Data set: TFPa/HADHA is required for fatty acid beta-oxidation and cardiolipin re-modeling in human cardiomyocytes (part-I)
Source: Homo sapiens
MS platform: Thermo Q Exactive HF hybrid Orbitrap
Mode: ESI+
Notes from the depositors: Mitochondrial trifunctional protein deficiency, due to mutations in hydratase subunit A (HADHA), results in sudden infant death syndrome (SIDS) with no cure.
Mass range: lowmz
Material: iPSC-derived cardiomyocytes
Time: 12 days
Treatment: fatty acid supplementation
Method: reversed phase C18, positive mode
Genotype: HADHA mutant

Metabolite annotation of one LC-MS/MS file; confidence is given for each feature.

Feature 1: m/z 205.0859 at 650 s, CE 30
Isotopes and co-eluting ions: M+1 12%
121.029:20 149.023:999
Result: The ion is C12H13O3+. Estimated probability 0.99.
Fragment ions: 149.023 C8H5O3+ loss of C4H8

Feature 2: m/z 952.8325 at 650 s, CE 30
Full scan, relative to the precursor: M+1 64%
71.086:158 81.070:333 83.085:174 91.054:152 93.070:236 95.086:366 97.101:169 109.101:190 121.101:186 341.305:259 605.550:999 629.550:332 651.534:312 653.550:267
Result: [M+NH4]+ of TG 58:6, C61H106O6 (rule-based lipid annotation).
Fragment ions: 653.550 C43H73O4+; 651.534 C43H71O4+; 629.550 C41H73O4+; 605.550 C39H73O4+; 341.305 C21H41O3+; 121.101 C9H13+; 109.101 C8H13+; 97.101 C7H13+; 95.086 C7H11+; 93.070 C7H9+; 91.054 C7H7+; 83.085 C6H11+; 81.070 C6H9+; 71.086 C5H11+

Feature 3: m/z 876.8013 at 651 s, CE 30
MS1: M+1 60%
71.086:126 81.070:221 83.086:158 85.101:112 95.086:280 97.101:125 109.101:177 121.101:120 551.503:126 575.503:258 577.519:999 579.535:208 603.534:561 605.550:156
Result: [M+NH4]+ of TG 52:2, C55H102O6 (rule-based lipid annotation).
Fragment ions: 605.550 C39H73O4+; 603.534 C39H71O4+; 579.535 C37H71O4+; 577.519 C37H69O4+; 575.503 C37H67O4+; 551.503 C35H67O4+; 121.101 C9H13+; 109.101 C8H13+; 97.101 C7H13+; 95.086 C7H11+; 85.101 C6H13+; 83.086 C6H11+; 81.070 C6H9+; 71.086 C5H11+

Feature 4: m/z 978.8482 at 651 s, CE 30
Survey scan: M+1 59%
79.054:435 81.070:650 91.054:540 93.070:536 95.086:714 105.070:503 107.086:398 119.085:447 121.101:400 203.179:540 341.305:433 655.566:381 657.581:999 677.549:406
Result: Level 3: TG 60:7 | C63H108O6 | [M+NH4]+. Only the total of carbons and double bonds is known.
Fragment ions: 677.549 C45H73O4+; 657.581 C43H77O4+; 655.566 C43H75O4+; 341.305 C21H41O3+; 203.179 C15H23+; 121.101 C9H13+; 119.085 C9H11+; 107.086 C8H11+; 105.070 C8H9+; 95.086 C7H11+; 93.070 C7H9+; 91.054 C7H7+; 81.070 C6H9+; 79.054 C6H7+

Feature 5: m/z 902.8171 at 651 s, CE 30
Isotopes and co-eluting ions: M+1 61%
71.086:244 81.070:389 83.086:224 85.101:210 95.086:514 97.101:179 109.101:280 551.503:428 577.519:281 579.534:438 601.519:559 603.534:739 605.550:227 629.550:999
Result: Level 3: TG 54:3 | C57H104O6 | [M+NH4]+.
Fragment ions: 629.550 C41H73O4+; 605.550 C39H73O4+; 603.534 C39H71O4+; 601.519 C39H69O4+; 579.534 C37H71O4+; 577.519 C37H69O4+; 551.503 C35H67O4+; 109.101 C8H13+; 97.101 C7H13+; 95.086 C7H11+; 85.101 C6H13+; 83.086 C6H11+; 81.070 C6H9+; 71.086 C5H11+

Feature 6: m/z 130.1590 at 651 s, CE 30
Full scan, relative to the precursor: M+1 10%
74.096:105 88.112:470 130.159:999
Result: The ion is C8H20N+. Likely class: Organonitrogen compounds. Estimated probability 1.00.
Fragment ions: 130.159 C8H20N+ (precursor); 88.112 C5H14N+ loss of C3H6; 74.096 C4H12N+ loss of C4H8

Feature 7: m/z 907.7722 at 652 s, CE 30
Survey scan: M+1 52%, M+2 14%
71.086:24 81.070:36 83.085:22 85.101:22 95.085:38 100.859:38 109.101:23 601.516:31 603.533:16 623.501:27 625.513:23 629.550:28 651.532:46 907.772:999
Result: Ion C57H104NaO6+, likely [M+Na]+ of C57H104O6; structure open. Likely class: Glycerolipids. Estimated probability 0.93.
Fragment ions: 907.772 C57H104NaO6+ (precursor); 651.532 C41H72NaO4+; 629.550 C41H73O4+; 623.501 C39H68NaO4+; 603.533 C37H72NaO4+; 601.516 C37H70NaO4+; 109.101 C8H13+; 95.085 C7H11+; 85.101 C6H13+; 83.085 C6H11+; 81.070 C6H9+; 71.086 C5H11+

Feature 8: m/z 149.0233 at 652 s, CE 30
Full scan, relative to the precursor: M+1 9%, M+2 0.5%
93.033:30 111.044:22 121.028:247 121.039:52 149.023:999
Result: The ion is C8H5O3+. Estimated probability 1.00.
Fragment ions: 149.023 C8H5O3+ (precursor); 121.028 C7H5O2+ loss of CO; 93.033 C6H5O+ loss of C2O2
